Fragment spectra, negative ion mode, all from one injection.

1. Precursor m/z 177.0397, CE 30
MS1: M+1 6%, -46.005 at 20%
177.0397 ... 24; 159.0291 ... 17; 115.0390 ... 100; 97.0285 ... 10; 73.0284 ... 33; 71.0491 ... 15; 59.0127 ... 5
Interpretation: Composition C6H9O6-; not identified further. Estimated probability 1.00. Retention time: 651 s.
Fragment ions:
- 177.0397: precursor
- 159.0291: C6H7O5-
- 115.0390: C5H7O3-
- 97.0285: C5H5O2-
- 73.0284: C3H5O2-
- 71.0491: C4H7O-
- 59.0127: C2H3O2-

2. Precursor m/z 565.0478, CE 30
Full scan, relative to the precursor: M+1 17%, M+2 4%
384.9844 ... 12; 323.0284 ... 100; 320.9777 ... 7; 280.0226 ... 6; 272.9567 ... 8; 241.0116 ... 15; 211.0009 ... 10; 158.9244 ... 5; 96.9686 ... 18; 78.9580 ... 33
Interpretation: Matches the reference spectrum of Uridine diphosphate glucose. Formula C15H24N2O17P2, ion [M-H]-, structure O=c1ccn(C2OC(COP(=O)(O)OP(=O)(O)OC3OC(CO)C(O)C(O)C3O)C(O)C2O)c(=O)[nH]1. Isomers are not excluded. Retention time: 651 s.
Fragment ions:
- 384.9844: C14H11O9P2-
- 323.0284: C7H17O10P2-
- 211.0009: C5H8O7P-
- 96.9686: H2O4P-
- 78.9580: O3P-

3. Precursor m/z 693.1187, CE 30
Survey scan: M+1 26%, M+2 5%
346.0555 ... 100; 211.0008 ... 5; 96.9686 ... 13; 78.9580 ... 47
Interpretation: Composition C20H27N10O14P2-; not identified further. Likely class: Purine nucleotides. Estimated probability 0.98. Retention time: 656 s.
Fragment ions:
- 96.9686: H2O4P-
- 78.9580: O3P-

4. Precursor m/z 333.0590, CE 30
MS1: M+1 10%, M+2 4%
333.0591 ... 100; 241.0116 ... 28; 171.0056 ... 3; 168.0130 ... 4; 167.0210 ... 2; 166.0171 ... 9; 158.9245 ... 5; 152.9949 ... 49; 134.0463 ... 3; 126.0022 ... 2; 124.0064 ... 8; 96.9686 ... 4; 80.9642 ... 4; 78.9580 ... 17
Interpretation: Likely formula C9H19O11P ([M-H]-, ion C9H18O11P-). Estimated probability 0.95. Retention time: 657 s.
Chance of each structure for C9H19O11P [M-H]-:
- Glycerylphosphoinositol, O=P(O)(OCC(O)CO)OC1C(O)C(O)C(O)C(O)C1O (0.49)
- O=P(O)(OCC(O)CO)OC1OC(CO)C(O)C(O)C1O (0.07)
- O=P(O)(OC(CO)CO)OC1C(O)C(O)C(O)C(O)C1O (in silico) (0.03)
- none of these (0.41)
Fragment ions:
- 333.0591: precursor
- 241.0116: C6H10O8P-
- 171.0056: C3H8O6P-
- 152.9949: C3H6O5P-
- 96.9686: H2O4P-
- 78.9580: O3P-

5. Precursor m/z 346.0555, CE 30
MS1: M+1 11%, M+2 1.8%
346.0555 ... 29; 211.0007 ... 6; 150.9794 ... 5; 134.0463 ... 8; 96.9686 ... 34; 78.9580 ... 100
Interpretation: Level 2: adenosine 5'-monophosphate | C10H14N5O7P | [M-H]- | Nc1ncnc2c1ncn2C1OC(COP(=O)(O)O)C(O)C1O The isomer 3'-AMP (Nc1ncnc2c1ncn2C1OC(CO)C(OP(=O)(O)O)C1O) fits about as well. Belongs to Purine nucleotides. Retention time: 658 s.
Fragment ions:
- 346.0555: precursor
- 150.9794: C3H4O5P-
- 134.0463: C5H4N5-
- 96.9686: H2O4P-
- 78.9580: O3P-

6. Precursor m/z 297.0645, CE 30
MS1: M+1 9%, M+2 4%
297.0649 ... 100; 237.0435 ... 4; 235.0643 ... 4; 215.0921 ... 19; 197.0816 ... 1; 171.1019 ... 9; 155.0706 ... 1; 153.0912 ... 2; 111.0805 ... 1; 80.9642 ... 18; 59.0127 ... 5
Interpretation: Composition C10H17O8S-; not identified further. Estimated probability 0.99. Retention time: 660 s.
Fragment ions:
- 297.0649: precursor
- 237.0435: C8H13O6S-
- 215.0921: C10H15O5-
- 197.0816: C10H13O4-
- 171.1019: C9H15O3-
- 155.0706: C8H11O3-
- 153.0912: C9H13O2-
- 111.0805: C7H11O-
- 80.9642: HO3S-
- 59.0127: C2H3O2-

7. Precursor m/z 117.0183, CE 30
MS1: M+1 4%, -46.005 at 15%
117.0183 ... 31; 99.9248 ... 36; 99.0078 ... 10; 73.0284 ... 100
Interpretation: Composition C4H5O4-; not identified further. Estimated probability 1.00. Retention time: 661 s.
Fragment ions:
- 117.0183: precursor
- 99.0078: C4H3O3-
- 73.0284: C3H5O2-

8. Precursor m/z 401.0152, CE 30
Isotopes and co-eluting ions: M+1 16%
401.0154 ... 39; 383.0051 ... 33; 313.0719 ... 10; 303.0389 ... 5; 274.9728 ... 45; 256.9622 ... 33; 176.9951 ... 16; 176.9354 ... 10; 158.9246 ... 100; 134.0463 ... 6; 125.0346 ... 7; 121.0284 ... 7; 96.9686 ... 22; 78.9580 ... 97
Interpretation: [M-H]-, C10H16N2O11P2, Cc1cn(C2CC(O)C(COP(=O)(O)OP(=O)(O)O)O2)c(=O)[nH]c1=O, TDP [level 2]. Compound class: Pyrimidine nucleotides. Retention time: 662 s.
Fragment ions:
- 401.0154: precursor
- 274.9728: C8H7NO6P2-•
- 256.9622: C8H5NO5P2-•
- 176.9951: C5H6O5P-
- 125.0346: C5H5N2O2-
- 96.9686: H2O4P- dihydrogen phosphate
- 78.9580: O3P- metaphosphate

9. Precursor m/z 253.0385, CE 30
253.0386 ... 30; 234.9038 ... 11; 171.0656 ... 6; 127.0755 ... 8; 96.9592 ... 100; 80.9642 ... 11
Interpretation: Likely formula C8H14O7S ([M-H]-, ion C8H13O7S-). Estimated probability 0.99. Retention time: 663 s.
Fragment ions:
- 253.0386: precursor
- 171.0656: C8H11O4-
- 127.0755: C7H11O2-
- 96.9592: HO4S-
- 80.9642: HO3S-

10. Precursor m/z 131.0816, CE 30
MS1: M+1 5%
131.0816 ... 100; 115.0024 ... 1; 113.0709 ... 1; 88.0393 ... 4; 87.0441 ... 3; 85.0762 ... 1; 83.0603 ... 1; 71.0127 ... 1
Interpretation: Composition C5H11N2O2-; not identified further. Estimated probability 0.92. Retention time: 667 s.
Fragment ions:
- 131.0816: precursor
- 113.0709: C5H9N2O-
- 88.0393: C3H6NO2-
- 87.0441: C4H7O2-
- 85.0762: C4H9N2-
- 83.0603: C4H7N2-
- 71.0127: C3H3O2-

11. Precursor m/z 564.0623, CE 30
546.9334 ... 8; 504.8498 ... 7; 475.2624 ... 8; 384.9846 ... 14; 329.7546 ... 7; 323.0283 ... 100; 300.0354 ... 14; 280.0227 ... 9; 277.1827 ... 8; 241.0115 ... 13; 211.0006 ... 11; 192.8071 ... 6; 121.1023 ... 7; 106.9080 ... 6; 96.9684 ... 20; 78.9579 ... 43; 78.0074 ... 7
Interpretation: Likely formula C15H25N3O16P2 ([M-H]-, ion C15H24N3O16P2-). Likely class: Pyrimidine nucleotides. Estimated probability 0.95. Retention time: 667 s.
Chance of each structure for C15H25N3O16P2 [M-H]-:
- NC1C(OP(=O)(O)OP(=O)(O)OCC2OC(n3ccc(=O)[nH]c3=O)C(O)C2O)OC(CO)C(O)C1O (0.29)
- Cytidine diphosphate glucose, Nc1ccn(C2OC(COP(=O)(O)OP(=O)(O)OC3OC(CO)C(O)C(O)C3O)C(O)C2O)c(=O)n1 (0.21)
- NC1C(O)C(CO)OC(OP(=O)(O)OP(=O)(O)OCC2OC(n3ccc(=O)[nH]c3=O)C(O)C2O)C1O (0.12)
- none of these (0.38)
Fragment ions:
- 384.9846: C14H11O9P2-
- 323.0283: C7H17O10P2-
- 211.0006: C5H8O7P-
- 121.1023: C9H13-
- 96.9684: H2O4P-
- 78.9579: O3P-

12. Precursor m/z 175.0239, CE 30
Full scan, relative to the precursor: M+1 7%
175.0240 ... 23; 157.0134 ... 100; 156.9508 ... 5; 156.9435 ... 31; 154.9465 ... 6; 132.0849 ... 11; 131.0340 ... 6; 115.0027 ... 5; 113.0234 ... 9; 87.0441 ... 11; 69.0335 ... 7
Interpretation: Composition C6H7O6-; not identified further. Likely class: Carboxylic acids and derivatives. Estimated probability 1.00. Retention time: 667 s.
Fragment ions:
- 175.0240: precursor
- 157.0134: C6H5O5-
- 131.0340: C5H7O4-
- 115.0027: C4H3O4-
- 113.0234: C5H5O3-
- 87.0441: C4H7O2-
- 69.0335: C4H5O-

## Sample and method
Organism: Mus musculus
Acquired on: Thermo Q Exactive HF-X Orbitrap
Study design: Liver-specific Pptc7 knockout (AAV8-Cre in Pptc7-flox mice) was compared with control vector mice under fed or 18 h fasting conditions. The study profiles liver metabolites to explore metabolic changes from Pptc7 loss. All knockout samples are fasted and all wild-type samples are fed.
Material: Liver
Genotype: hepatic Pptc7 knockout
Method: HILIC negative mode
Extract: acetonitrile/methanol/water 4/4/2
Treatment: fasting 18 h
Study: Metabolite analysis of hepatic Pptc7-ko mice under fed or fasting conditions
